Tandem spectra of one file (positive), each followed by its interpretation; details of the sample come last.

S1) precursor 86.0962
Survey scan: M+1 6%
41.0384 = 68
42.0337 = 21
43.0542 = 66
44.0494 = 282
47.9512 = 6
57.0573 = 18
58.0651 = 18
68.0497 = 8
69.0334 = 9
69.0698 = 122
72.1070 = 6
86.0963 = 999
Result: Composition C5H12N+; not identified further. RT 397 s. CE 50.
Annotated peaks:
  41.0384 C3H5+
  42.0337 C2H4N+
  43.0542 C3H7+
  44.0494 C2H6N+
  58.0651 C3H8N+
  69.0698 C5H9+
  86.0963 C5H12N+ precursor

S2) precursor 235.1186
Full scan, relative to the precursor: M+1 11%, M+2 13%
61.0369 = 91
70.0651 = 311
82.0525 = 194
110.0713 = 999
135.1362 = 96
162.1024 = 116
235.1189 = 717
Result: Composition C11H15N4O2+; not identified further. Class: Carboxylic acids and derivatives. RT 398 s. CE 50.
Annotated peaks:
  70.0651 C4H8N+
  110.0713 C5H8N3+
  162.1024 C9H12N3+
  235.1189 C11H15N4O2+ precursor

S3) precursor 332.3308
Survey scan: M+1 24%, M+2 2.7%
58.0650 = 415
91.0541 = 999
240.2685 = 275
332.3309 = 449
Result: Benzyl-dimethyl-tetradecylammonium, CCCCCCCCCCCCCC[N+](C)(C)Cc1ccccc1 or a close isomer (C23H42N, [M]+). Class: Benzene and substituted derivatives. RT 399 s. CE 50.
Annotated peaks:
  58.0650 C3H8N+
  91.0541 C7H7+
  240.2685 C16H34N+
  332.3309 C23H42N+ precursor
Chance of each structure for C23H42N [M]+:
  Benzyl-dimethyl-tetradecylammonium, CCCCCCCCCCCCCC[N+](C)(C)Cc1ccccc1 (97%)
  something else (3%)

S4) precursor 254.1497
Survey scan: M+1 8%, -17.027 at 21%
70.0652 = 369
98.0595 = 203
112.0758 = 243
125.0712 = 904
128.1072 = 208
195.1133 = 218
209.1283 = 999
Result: Composition C12H20N3O3+; not identified further. Class: Carboxylic acids and derivatives. RT 399 s. CE 50.
Annotated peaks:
  70.0652 C4H8N+
  98.0595 C5H8NO+
  112.0758 C6H10NO+
  125.0712 C6H9N2O+
  128.1072 C7H14NO+
  195.1133 C10H15N2O2+
  209.1283 C11H17N2O2+

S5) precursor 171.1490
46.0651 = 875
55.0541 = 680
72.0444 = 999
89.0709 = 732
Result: Likely formula C9H18N2O ([M+H]+, ion C9H19N2O+). Class: Organic carbonic acids and derivatives. RT 402 s. CE 50.
Annotated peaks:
  46.0651 C2H8N+
  55.0541 C4H7+
  72.0444 C3H6NO+
  89.0709 C3H9N2O+
Chance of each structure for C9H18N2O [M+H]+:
  3-Cyclohexyl-1,1-dimethylurea, CN(C)C(=O)NC1CCCCC1 (19%)
  something else (81%)

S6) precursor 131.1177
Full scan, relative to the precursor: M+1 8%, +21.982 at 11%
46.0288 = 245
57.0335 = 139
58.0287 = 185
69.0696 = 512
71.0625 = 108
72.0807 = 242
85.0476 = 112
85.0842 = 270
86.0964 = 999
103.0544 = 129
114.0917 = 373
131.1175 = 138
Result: Likely formula C6H14N2O ([M+H]+, ion C6H15N2O+). Class: Carboxylic acids and derivatives. RT 398 s. CE 50.
Annotated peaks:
  46.0288 CH4NO+
  57.0335 C3H5O+
  58.0287 C2H4NO+
  69.0696 C5H9+
  72.0807 C4H10N+
  86.0964 C5H12N+
  114.0917 C6H12NO+
  131.1175 C6H15N2O+ precursor
Chance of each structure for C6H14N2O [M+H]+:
  N-(5-aminopentyl)formamide, NCCCCCNC=O (45%)
  something else (55%)

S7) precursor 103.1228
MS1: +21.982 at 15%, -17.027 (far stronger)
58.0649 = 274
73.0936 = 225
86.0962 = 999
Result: Likely formula C5H14N2 ([M+H]+, ion C5H15N2+). Class: Organonitrogen compounds. RT 399 s. CE 50.
Annotated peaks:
  58.0649 C3H8N+
  86.0962 C5H12N+
Chance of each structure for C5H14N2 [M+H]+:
  Dimethylaminopropylamine, CN(C)CCCN (25%)
  2-N'-ethylpropane-2,2-diamine, CCNC(C)(C)N (8%)
  N-Isopropylethylenediamine, CC(C)NCCN (6%)
  2-methylbutane-1,1-diamine, CCC(C)C(N)N (3%)
  something else (58%)

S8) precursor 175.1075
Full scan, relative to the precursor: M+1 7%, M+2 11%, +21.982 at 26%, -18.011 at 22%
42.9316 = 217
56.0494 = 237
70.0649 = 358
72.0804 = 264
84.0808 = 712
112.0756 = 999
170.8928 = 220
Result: Composition C7H15N2O3+; not identified further. Class: Carboxylic acids and derivatives. RT 401 s. CE 50.
Annotated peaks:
  56.0494 C3H6N+
  70.0649 C4H8N+
  72.0804 C4H10N+
  84.0808 C5H10N+
  112.0756 C6H10NO+
Chance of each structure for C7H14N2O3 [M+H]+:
  N-epsilon-Formyl-L-lysine, NC(CCCCNC=O)C(=O)O (14%)
  something else (86%)

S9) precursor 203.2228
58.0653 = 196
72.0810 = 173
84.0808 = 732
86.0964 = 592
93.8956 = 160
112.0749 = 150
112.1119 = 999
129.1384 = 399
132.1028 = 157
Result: C10H26N4, [M+H]+: Spermine or an isomer (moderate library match). NCCCNCCCCNCCCN. Belongs to Organonitrogen compounds. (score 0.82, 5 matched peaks). RT 401 s. CE 50.
Annotated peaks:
  58.0653 C3H8N+
  72.0810 C4H10N+
  84.0808 C5H10N+
  129.1384 C7H17N2+

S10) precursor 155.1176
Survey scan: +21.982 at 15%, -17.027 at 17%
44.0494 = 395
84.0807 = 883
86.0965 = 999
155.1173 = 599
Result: Composition C8H15N2O+; not identified further. RT 401 s. CE 50.
Annotated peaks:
  44.0494 C2H6N+
  84.0807 C5H10N+
  86.0965 C5H12N+
  155.1173 C8H15N2O+ precursor

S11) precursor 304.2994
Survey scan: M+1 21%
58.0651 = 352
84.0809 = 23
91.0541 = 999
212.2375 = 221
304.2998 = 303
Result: Composition C21H38N+; not identified further. Class: Benzene and substituted derivatives. RT 400 s. CE 50.
Annotated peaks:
  58.0651 C3H8N+
  91.0541 C7H7+
  212.2375 C14H30N+
  304.2998 C21H38N+ precursor

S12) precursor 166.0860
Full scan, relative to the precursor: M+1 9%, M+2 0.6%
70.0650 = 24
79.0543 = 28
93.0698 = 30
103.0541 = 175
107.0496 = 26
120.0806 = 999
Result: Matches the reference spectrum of Phenylalanine. Formula C9H11NO2, ion [M+H]+, structure NC(Cc1ccccc1)C(=O)O. (Organic acids and derivatives / Carboxylic acids and derivatives). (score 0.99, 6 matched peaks). RT 399 s. CE 50.
Annotated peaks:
  79.0543 C6H7+
  93.0698 C7H9+
  103.0541 C8H7+
  107.0496 C7H7O+
  120.0806 C8H10N+

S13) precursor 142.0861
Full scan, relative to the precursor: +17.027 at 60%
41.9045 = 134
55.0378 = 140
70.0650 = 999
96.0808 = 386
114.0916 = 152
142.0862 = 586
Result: Composition C7H12NO2+; not identified further. RT 400 s. CE 50.
Annotated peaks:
  70.0650 C4H8N+
  96.0808 C6H10N+
  114.0916 C6H12NO+
  142.0862 C7H12NO2+ precursor
Chance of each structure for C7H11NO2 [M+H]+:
  CC1OC(=O)C2CCCN12 (14%)
  something else (86%)

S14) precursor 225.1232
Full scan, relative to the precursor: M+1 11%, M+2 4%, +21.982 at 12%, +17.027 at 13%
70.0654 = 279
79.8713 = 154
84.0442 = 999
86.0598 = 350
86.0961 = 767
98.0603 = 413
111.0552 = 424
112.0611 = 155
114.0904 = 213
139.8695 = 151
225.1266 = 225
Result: Composition C11H17N2O3+; not identified further. RT 398 s. CE 50.
Annotated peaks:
  70.0654 C4H8N+
  84.0442 C4H6NO+
  86.0598 C4H8NO+
  86.0961 C5H12N+
  98.0603 C5H8NO+
  111.0552 C5H7N2O+
  114.0904 C6H12NO+
Chance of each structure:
  CC(C)CC1NC(=O)C2CC(=O)CN2C1=O as [M+H]+ (in silico) (4%)
  CC(C)CC1NC(=O)C(CCC(=O)O)NC1=O as [M+H-H2O]+ (3%)
  Pyroglutamylleucine, CC(C)CC(NC(=O)C1CCC(=O)N1)C(=O)O as [M+H-H2O]+ (3%)
  something else (90%)

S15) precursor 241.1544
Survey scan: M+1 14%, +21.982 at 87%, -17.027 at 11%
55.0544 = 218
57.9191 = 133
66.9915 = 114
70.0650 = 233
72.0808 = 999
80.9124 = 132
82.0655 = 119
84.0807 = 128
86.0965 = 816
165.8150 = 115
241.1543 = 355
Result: Composition C12H21N2O3+; not identified further. Class: Carboxylic acids and derivatives. RT 398 s. CE 50.
Annotated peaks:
  55.0544 C4H7+
  70.0650 C4H8N+
  72.0808 C4H10N+
  82.0655 C5H8N+
  84.0807 C5H10N+
  86.0965 C5H12N+
  241.1543 C12H21N2O3+ precursor

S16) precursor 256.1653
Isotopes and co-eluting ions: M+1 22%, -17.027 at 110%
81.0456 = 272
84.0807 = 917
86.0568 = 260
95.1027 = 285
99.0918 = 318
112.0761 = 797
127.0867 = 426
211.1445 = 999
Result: Tentative composition C12H22N3O3+. RT 399 s. CE 50.
Annotated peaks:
  81.0456 C4H5N2+
  84.0807 C5H10N+
  99.0918 C5H11N2+
  112.0761 C6H10NO+
  127.0867 C6H11N2O+
  211.1445 C11H19N2O2+

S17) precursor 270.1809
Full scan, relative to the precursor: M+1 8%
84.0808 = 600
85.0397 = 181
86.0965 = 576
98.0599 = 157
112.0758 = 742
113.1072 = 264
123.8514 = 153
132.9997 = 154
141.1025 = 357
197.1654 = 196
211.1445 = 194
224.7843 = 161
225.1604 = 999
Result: Composition C13H24N3O3+; not identified further. RT 399 s. CE 50.
Annotated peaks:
  84.0808 C5H10N+
  85.0397 C3H5N2O+
  86.0965 C5H12N+
  98.0599 C5H8NO+
  112.0758 C6H10NO+
  113.1072 C6H13N2+
  141.1025 C7H13N2O+
  197.1654 C11H21N2O+
  211.1445 C11H19N2O2+
  225.1604 C12H21N2O2+

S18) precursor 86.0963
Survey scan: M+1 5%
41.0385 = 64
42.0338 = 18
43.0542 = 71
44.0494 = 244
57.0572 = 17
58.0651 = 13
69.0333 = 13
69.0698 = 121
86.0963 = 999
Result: Composition C5H12N+; not identified further. May be an in-source fragment. RT 402 s. CE 50.
Annotated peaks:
  41.0385 C3H5+
  42.0338 C2H4N+
  43.0542 C3H7+
  44.0494 C2H6N+
  58.0651 C3H8N+
  69.0698 C5H9+
  86.0963 C5H12N+ precursor

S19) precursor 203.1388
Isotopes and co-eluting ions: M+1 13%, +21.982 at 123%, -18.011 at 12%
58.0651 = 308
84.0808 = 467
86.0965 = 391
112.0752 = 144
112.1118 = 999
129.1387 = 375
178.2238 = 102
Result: Composition C9H19N2O3+; not identified further. RT 398 s. CE 50.
Annotated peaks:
  58.0651 C3H8N+
  84.0808 C5H10N+
  86.0965 C5H12N+
  112.0752 C6H10NO+
  112.1118 C7H14N+
  129.1387 C7H17N2+

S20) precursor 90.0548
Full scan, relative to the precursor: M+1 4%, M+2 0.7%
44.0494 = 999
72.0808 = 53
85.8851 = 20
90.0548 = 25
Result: Composition C3H8NO2+; not identified further. RT 400 s. CE 50.
Annotated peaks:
  44.0494 C2H6N+
  90.0548 C3H8NO2+ precursor
Chance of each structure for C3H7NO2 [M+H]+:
  Alanine, CC(N)C(=O)O (26%)
  Sarcosine, CNCC(=O)O (4%)
  beta-Alanine, NCCC(=O)O (3%)
  something else (67%)

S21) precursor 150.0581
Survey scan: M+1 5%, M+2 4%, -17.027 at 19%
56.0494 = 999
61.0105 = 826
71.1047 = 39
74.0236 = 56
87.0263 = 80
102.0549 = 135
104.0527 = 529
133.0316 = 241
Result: Methionine, C5H11NO2S, [M+H]+, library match (level 2). SMILES CSCCC(N)C(=O)O. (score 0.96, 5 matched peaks). RT 401 s. CE 50.
Annotated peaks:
  56.0494 C3H6N+
  61.0105 C2H5S+
  102.0549 C4H8NO2+
  104.0527 C4H10NS+
  133.0316 C5H9O2S+

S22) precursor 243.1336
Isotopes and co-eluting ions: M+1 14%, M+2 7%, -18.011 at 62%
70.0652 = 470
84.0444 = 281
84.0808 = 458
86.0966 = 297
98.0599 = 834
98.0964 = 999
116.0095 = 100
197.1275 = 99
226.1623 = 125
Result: Composition C11H19N2O4+; not identified further. RT 400 s. CE 50.
Annotated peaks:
  70.0652 C4H8N+
  84.0444 C4H6NO+
  84.0808 C5H10N+
  86.0966 C5H12N+
  98.0599 C5H8NO+
  98.0964 C6H12N+
  197.1275 C10H17N2O2+

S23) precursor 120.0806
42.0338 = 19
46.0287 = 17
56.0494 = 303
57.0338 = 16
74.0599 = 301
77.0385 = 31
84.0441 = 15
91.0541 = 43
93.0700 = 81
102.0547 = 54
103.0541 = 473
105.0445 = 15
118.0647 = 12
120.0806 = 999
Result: Composition C8H10N+; not identified further. May be an in-source fragment. RT 401 s. CE 50.
Annotated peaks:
  56.0494 C3H6N+
  77.0385 C6H5+
  91.0541 C7H7+
  93.0700 C7H9+
  103.0541 C8H7+
  120.0806 C8H10N+ precursor

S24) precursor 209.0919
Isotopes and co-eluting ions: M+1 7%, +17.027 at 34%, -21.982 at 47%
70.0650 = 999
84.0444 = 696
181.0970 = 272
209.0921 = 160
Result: Composition C10H13N2O3+; not identified further. Class: Carboxylic acids and derivatives. RT 399 s. CE 50.
Annotated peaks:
  70.0650 C4H8N+
  84.0444 C4H6NO+
  181.0970 C9H13N2O2+
  209.0921 C10H13N2O3+ precursor
Chance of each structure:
  1,7-diazatricyclo[7.3.0.03,7]dodecane-2,6,8-trione, O=C1C2CCC(=O)N2C(=O)C2CCCN12 as [M+H]+ (21%)
  Cyclo(Pro-Glu), O=C(O)CCC1NC(=O)C2CCCN2C1=O as [M+H-H2O]+ (10%)
  PyroGlu-Pro, O=C1CCC(C(=O)N2CCCC2C(=O)O)N1 as [M+H-H2O]+ (6%)
  something else (63%)

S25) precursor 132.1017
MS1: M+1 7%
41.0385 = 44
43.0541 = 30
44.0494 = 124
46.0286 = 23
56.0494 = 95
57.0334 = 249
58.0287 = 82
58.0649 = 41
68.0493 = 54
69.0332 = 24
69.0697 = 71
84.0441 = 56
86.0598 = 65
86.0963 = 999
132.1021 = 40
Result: Composition C6H14NO2+; not identified further. Class: Carboxylic acids and derivatives. RT 399 s. CE 50.
Annotated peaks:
  41.0385 C3H5+
  44.0494 C2H6N+
  56.0494 C3H6N+
  57.0334 C3H5O+
  58.0287 C2H4NO+
  58.0649 C3H8N+
  68.0493 C4H6N+
  69.0697 C5H9+
  84.0441 C4H6NO+
  86.0598 C4H8NO+
  86.0963 C5H12N+
  132.1021 C6H14NO2+ precursor

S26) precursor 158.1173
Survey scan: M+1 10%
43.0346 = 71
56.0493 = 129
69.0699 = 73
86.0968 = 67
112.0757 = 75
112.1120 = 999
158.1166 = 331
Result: Likely formula C8H15NO2 ([M+H]+, ion C8H16NO2+). Class: Carboxylic acids and derivatives. RT 398 s. CE 50.
Annotated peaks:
  56.0493 C3H6N+
  69.0699 C5H9+
  86.0968 C5H12N+
  112.0757 C6H10NO+
  112.1120 C7H14N+
  158.1166 C8H16NO2+ precursor
Chance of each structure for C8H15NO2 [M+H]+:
  2-(ethenylamino)-4-methylpentanoic acid, C=CNC(CC(C)C)C(=O)O (15%)
  2-methyl-4-(2-methylpropyl)-1,3-oxazolidin-5-one, CC(C)CC1NC(C)OC1=O (9%)
  2-(pentylideneamino)propanoic acid, CCCCC=NC(C)C(=O)O (6%)
  C=CNC(C(=O)O)C(C)CC (in silico) (5%)
  something else (65%)

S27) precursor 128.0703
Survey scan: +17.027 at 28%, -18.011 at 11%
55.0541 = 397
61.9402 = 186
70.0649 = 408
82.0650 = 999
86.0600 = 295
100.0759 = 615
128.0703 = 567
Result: Composition C6H10NO2+; not identified further. RT 398 s. CE 50.
Annotated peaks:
  55.0541 C4H7+
  70.0649 C4H8N+
  82.0650 C5H8N+
  86.0600 C4H8NO+
  100.0759 C5H10NO+
  128.0703 C6H10NO2+ precursor

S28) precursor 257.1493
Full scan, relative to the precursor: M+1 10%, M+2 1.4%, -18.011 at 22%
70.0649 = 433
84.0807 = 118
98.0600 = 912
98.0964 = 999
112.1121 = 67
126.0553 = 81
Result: Composition C12H21N2O4+; not identified further. RT 401 s. CE 50.
Annotated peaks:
  70.0649 C4H8N+
  84.0807 C5H10N+
  98.0600 C5H8NO+
  98.0964 C6H12N+
  112.1121 C7H14N+
  126.0553 C6H8NO2+
Chance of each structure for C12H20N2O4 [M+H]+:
  CCC(C)C(NC(=O)C1CCCN1C=O)C(=O)O (in silico) (6%)
  CC(C)CC(NC(=O)C1CCCN1C=O)C(=O)O (in silico) (4%)
  something else (90%)

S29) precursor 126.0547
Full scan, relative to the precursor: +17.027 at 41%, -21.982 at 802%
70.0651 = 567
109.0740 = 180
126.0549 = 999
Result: Composition C6H8NO2+; not identified further. RT 398 s. CE 50.
Annotated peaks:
  70.0651 C4H8N+
  126.0549 C6H8NO2+ precursor

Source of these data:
MS platform: Thermo Orbitrap Exploris 240
Run type: blank
This injection: material: Bacterial cells
Project: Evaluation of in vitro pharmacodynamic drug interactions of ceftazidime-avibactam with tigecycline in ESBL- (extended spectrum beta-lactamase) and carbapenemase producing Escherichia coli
